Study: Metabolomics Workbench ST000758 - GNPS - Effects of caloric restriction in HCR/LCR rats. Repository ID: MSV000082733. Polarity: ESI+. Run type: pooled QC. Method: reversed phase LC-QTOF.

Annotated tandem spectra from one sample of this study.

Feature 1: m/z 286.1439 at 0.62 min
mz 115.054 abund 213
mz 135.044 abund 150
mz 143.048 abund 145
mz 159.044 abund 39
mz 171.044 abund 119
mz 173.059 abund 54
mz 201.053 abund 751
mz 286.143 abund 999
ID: Putatively Piperine (C17H19NO3, [M+H]+): O=C(C=CC=Cc1ccc2c(c1)OCO2)N1CCCCC1.
Peak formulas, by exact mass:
  286.143 precursor
  201.053 C12H9O3+ loss of C5H11N
  171.044 C11H7O2+
  159.044 C10H7O2+
  135.044 C8H7O2+
  115.054 C9H7+

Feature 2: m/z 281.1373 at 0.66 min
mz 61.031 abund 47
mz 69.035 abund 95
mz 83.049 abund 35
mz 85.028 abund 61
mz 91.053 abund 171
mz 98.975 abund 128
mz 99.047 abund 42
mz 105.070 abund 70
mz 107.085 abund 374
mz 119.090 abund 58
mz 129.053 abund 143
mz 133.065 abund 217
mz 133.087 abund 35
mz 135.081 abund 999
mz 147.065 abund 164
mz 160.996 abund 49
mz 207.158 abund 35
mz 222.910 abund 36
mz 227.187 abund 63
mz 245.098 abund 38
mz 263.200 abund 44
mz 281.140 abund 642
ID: Ion formula C15H21O5+; adduct and structure open.
Peak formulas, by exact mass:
  281.140 precursor
  147.065 C6H11O4+
  135.081 C9H11O+
  133.065 C9H9O+
  107.085 C8H11+
  105.070 C8H9+
  91.053 C7H7+
  85.028 C4H5O2+

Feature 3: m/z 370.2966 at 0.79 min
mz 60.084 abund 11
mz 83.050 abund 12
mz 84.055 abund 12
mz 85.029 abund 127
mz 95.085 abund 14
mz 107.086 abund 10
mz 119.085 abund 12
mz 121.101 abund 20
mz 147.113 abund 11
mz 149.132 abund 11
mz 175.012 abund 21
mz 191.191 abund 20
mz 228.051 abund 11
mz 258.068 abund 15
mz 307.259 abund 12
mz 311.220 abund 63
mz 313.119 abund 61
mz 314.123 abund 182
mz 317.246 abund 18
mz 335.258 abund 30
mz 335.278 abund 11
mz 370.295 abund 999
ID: Lipid: CAR 14:1 (C21H39NO4, [M+H]+).
Peak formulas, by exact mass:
  370.295 precursor
  335.258 C21H35O3+ loss of H2O + NH3
  149.132 C11H17+
  121.101 C9H13+
  119.085 C9H11+
  107.086 C8H11+
  95.085 C7H11+
  85.029 C4H5O2+
  83.050 C5H7O+

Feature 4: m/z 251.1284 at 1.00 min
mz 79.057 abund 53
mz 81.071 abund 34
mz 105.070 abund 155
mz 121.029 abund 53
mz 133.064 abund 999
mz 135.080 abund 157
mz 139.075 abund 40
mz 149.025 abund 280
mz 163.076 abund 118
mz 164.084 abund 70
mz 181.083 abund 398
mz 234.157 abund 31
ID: Likely formula C14H18O4 ([M+H]+, ion C14H19O4+).
Peak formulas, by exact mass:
  163.076 C10H11O2+ loss of C4H8O2
  135.080 C9H11O+
  133.064 C9H9O+
  121.029 C7H5O2+
  105.070 C8H9+
Ranked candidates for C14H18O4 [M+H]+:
  2-methylpropanoyloxymethyl 4-ethylbenzoate, CCc1ccc(C(=O)OCOC(=O)C(C)C)cc1 (16%)
  something else (84%)

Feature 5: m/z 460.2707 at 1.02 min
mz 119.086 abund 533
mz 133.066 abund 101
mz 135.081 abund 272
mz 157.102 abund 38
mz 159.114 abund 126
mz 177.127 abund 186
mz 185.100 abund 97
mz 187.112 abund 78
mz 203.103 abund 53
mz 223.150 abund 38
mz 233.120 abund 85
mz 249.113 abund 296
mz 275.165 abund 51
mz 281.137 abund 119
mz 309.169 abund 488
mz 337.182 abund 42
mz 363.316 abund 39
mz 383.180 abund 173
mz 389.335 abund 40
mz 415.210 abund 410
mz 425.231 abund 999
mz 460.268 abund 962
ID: Likely formula C26H34O6 ([M+NH4]+, ion C26H38NO6+).
Peak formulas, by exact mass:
  460.268 precursor
  425.231 C26H33O5+ loss of H2O + NH3
  415.210 C24H31O6+ loss of C2H7N
  309.169 C17H25O5+
  281.137 C15H21O5+
  275.165 C17H23O3+
  249.113 C14H17O4+
  187.112 C13H15O+
  177.127 C12H17O+
  135.081 C9H11O+
  119.086 C9H11+

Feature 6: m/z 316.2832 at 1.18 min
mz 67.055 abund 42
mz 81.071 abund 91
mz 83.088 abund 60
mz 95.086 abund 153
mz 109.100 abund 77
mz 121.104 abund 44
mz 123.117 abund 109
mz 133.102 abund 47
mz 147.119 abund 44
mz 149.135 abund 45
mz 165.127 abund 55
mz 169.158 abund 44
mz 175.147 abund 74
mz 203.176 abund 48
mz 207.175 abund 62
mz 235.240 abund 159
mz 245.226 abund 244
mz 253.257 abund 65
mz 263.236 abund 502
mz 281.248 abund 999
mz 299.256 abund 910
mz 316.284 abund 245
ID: Ion formula C18H38NO3+; adduct and structure open. Likely class: Fatty Acyls.
Peak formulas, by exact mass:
  316.284 precursor
  299.256 C18H35O3+ loss of NH3
  281.248 C18H33O2+ loss of H2O + NH3
  263.236 C18H31O+ loss of 2 H2O + NH3
  245.226 C18H29+ loss of H9NO3
  169.158 C11H21O+
  165.127 C11H17O+
  133.102 C10H13+
  123.117 C9H15+
  109.100 C8H13+
  95.086 C7H11+

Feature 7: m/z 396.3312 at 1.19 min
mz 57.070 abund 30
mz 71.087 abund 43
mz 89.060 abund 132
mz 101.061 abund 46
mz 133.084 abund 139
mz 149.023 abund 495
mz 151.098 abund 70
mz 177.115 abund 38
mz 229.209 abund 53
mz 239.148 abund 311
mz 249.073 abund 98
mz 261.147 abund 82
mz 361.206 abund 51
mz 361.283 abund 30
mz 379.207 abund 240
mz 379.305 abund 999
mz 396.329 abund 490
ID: Likely formula C20H42O6 ([M+NH4]+, ion C20H46NO6+).
Peak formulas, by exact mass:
  396.329 precursor
  379.305 C20H43O6+ loss of NH3
  239.148 C10H23O6+
  89.060 C4H9O2+
  71.087 C5H11+
Ranked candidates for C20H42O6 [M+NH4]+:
  2-[2-[2-[2-(2-decoxyethoxy)ethoxy]ethoxy]ethoxy]ethanol, CCCCCCCCCCOCCOCCOCCOCCOCCO (38%)
  CCCCCCC(C)CCOCCOCCOCCOCCOCCO (10%)
  something else (52%)

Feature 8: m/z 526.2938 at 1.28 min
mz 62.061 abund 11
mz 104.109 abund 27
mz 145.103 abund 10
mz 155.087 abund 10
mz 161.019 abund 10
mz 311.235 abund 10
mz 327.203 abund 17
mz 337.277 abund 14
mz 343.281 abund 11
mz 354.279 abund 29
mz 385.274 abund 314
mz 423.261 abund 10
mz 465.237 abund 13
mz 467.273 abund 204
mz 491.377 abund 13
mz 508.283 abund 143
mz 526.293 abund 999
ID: LPE 22:6, C27H44NO7P, [M+H]+; lysophosphatidylethanolamine by its class-specific fragments.
Peak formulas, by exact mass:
  526.293 precursor
  508.283 C27H43NO6P+ loss of H2O
  385.274 C25H37O3+

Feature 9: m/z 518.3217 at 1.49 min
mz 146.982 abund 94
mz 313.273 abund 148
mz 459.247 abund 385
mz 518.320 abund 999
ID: Ion formula C24H50NNaO7P+; adduct and structure open. Likely class: Glycerophospholipids.
Peak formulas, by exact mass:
  518.320 precursor
  459.247 C21H41NaO7P+ loss of C3H9N
  313.273 C19H37O3+
  146.982 C2H5NaO4P+

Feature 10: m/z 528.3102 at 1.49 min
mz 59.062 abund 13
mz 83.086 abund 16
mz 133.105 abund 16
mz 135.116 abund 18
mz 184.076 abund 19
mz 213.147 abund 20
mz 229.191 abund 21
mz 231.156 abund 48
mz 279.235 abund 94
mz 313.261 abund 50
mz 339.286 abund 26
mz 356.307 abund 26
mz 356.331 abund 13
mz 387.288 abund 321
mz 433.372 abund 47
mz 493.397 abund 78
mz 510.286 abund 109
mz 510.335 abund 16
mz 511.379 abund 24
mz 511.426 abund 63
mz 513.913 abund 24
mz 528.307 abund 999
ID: Formula only (level 4): ion C27H47NO7P+; adduct uncertain.
Peak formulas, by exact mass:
  528.307 precursor
  387.288 C25H39O3+
  356.331 C25H42N+
  184.076 C12H10NO+
  135.116 C10H15+
  83.086 C6H11+

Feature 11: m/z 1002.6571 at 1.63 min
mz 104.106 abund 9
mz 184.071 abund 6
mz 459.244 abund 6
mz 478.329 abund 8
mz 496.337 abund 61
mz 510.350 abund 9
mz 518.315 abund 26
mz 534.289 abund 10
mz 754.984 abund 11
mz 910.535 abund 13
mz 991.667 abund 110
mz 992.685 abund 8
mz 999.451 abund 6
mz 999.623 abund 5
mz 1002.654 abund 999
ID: Unknown.

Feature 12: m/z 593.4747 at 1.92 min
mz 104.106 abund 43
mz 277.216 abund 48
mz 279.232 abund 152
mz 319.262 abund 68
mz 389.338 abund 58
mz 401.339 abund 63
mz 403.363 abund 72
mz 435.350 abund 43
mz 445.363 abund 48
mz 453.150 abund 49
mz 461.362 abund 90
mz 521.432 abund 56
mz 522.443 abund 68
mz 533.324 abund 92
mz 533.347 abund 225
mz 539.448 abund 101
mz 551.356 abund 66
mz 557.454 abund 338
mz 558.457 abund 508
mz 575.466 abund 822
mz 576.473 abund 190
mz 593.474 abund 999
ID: Ion formula C36H65O6+; adduct and structure open.
Peak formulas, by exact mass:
  593.474 precursor
  576.473 C36H64O5+•
  575.466 C36H63O5+ loss of H2O
  557.454 C36H61O4+ loss of 2 H2O
  539.448 C36H59O3+ loss of 3 H2O
  461.362 C29H49O4+
  435.350 C27H47O4+
  319.262 C21H35O2+
  279.232 C18H31O2+
  277.216 C18H29O2+

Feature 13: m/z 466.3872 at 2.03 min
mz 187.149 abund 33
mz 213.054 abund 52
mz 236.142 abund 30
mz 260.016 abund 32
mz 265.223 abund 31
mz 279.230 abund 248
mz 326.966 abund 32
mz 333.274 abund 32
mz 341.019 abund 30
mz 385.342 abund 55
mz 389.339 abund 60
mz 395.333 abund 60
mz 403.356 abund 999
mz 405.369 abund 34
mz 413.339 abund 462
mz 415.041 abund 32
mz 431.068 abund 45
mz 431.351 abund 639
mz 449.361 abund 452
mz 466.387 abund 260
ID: Ion formula C28H52NO4+; adduct and structure open.
Peak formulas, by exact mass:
  466.387 precursor
  449.361 C28H49O4+ loss of NH3
  431.351 C28H47O3+ loss of H2O + NH3
  413.339 C28H45O2+ loss of 2 H2O + NH3
  403.356 C27H47O2+ loss of CH5NO2
  395.333 C28H43O+ loss of H9NO3
  279.230 C18H31O2+

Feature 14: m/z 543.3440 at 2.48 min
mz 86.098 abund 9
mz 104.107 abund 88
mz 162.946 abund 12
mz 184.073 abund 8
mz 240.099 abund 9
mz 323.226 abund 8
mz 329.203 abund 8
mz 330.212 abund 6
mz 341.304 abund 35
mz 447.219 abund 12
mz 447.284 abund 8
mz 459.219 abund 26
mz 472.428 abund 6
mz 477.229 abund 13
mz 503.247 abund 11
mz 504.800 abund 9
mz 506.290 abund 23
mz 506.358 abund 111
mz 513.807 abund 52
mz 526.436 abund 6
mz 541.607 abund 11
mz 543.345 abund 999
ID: No annotation.

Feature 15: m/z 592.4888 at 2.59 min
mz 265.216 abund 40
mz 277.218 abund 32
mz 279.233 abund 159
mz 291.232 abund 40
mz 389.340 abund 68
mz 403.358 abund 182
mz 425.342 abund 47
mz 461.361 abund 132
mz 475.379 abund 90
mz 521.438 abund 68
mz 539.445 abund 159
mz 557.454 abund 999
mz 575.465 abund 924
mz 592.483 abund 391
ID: Likely formula C36H62O5 ([M+NH4]+, ion C36H66NO5+).
Peak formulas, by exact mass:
  575.465 C36H63O5+ loss of NH3
  557.454 C36H61O4+ loss of H2O + NH3
  539.445 C36H59O3+ loss of 2 H2O + NH3
  521.438 C36H57O2+ loss of H9NO3
  475.379 C30H51O4+
  461.361 C29H49O4+
  403.358 C27H47O2+
  389.340 C26H45O2+
  279.233 C18H31O2+

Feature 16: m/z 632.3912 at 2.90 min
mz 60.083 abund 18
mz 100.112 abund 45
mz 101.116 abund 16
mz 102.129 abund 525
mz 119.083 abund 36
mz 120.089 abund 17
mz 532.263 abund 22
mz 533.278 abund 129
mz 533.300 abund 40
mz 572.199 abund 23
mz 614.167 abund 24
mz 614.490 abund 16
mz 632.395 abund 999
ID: No annotation.

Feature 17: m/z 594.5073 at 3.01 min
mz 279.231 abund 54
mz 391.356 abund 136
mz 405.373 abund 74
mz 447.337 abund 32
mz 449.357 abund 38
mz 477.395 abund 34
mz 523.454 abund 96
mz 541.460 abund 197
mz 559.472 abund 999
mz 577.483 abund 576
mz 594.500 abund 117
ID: Likely formula C36H64O5 ([M+NH4]+, ion C36H68NO5+).
Peak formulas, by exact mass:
  577.483 C36H65O5+ loss of NH3
  559.472 C36H63O4+ loss of H2O + NH3
  541.460 C36H61O3+ loss of 2 H2O + NH3
  523.454 C36H59O2+ loss of H9NO3
  405.373 C27H49O2+
  391.356 C26H47O2+
  279.231 C18H31O2+

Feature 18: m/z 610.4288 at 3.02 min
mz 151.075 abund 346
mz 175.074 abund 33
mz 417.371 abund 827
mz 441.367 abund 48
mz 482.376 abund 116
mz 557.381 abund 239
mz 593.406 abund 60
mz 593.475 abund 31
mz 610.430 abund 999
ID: Likely formula C34H56O8 ([M+NH4]+, ion C34H60NO8+). Likely class: Prenol lipids.
Peak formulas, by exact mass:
  610.430 precursor
  593.406 C34H57O8+ loss of NH3
  557.381 C34H53O6+ loss of 2 H2O + NH3
  482.376 C32H50O3+•
  417.371 C28H49O2+
  151.075 C9H11O2+
Ranked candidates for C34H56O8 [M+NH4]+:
  Cc1c(OC2OC(C(=O)O)C(O)C(O)C2O)cc2c(c1C)OC(C)(CCCC(C)CCCC(C)CCCC(C)C)CC2 (in silico) (19%)
  something else (81%)

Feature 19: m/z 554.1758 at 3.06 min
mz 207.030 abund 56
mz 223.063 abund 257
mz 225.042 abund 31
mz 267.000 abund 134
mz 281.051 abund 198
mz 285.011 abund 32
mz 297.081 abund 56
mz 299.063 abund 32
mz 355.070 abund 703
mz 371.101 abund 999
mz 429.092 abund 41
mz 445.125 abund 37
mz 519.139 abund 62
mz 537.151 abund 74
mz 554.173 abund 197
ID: No annotation.

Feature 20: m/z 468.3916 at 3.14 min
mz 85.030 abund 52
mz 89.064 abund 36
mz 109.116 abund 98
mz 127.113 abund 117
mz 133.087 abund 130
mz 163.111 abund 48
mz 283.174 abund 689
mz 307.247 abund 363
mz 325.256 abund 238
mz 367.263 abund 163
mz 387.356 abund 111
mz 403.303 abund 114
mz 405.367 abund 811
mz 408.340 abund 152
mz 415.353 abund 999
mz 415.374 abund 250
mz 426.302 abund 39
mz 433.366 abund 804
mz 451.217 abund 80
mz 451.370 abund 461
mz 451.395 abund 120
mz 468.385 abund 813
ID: Unknown.

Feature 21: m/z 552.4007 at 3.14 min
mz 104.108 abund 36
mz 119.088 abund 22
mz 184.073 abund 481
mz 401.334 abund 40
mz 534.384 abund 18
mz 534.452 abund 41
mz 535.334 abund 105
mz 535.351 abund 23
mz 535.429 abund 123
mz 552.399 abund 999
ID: LPC 20:0, C28H58NO7P, [M+H]+; lysophosphatidylcholine by its class-specific fragments. Branching and the place of the chain on the backbone are not determined.
Peak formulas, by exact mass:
  552.399 precursor
  184.073 C5H15NO4P+
  104.108 C5H14NO+

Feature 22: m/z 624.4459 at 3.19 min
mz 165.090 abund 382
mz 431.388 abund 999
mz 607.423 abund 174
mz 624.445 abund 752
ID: Likely formula C35H58O8 ([M+NH4]+, ion C35H62NO8+). Likely class: Prenol lipids.
Peak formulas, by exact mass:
  607.423 C35H59O8+ loss of NH3
  431.388 C29H51O2+
  165.090 C10H13O2+
Ranked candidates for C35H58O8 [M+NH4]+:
  Cc1c(C)c2c(c(C)c1OC1OC(C(=O)O)C(O)C(O)C1O)CCC(C)(CCCC(C)CCCC(C)CCCC(C)C)O2 (in silico) (23%)
  something else (77%)

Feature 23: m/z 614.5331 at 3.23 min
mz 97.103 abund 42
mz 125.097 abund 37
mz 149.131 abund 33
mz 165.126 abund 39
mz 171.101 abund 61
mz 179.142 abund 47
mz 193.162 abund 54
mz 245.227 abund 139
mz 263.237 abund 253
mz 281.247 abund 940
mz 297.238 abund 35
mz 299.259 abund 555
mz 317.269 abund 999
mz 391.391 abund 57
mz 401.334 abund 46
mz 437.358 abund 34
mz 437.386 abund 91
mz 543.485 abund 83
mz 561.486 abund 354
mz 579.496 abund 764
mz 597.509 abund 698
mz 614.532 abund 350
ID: Ion formula C36H72NO6+; adduct and structure open.
Peak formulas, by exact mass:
  614.532 precursor
  597.509 C36H69O6+ loss of NH3
  579.496 C36H67O5+ loss of H2O + NH3
  561.486 C36H65O4+ loss of 2 H2O + NH3
  317.269 C18H37O4+
  299.259 C18H35O3+
  281.247 C18H33O2+
  263.237 C18H31O+
  245.227 C18H29+
  179.142 C12H19O+
  171.101 C9H15O3+

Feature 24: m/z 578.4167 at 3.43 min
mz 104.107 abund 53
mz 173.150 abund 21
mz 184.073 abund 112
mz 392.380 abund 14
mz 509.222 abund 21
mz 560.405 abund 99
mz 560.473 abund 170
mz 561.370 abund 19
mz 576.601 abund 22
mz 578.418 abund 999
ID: Lipid: LPC 22:1 (C30H60NO7P, [M+H]+).
Peak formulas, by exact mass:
  578.418 precursor
  560.405 C30H59NO6P+ loss of H2O
  184.073 C5H15NO4P+
  104.107 C5H14NO+

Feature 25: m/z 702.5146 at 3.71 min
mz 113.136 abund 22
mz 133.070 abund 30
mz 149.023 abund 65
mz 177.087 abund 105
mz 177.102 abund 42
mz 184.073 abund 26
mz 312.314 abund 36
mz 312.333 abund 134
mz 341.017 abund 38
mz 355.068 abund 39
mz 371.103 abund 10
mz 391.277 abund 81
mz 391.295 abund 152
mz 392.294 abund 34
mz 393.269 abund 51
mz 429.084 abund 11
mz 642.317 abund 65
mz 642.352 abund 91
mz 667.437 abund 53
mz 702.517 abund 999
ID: Unassigned.
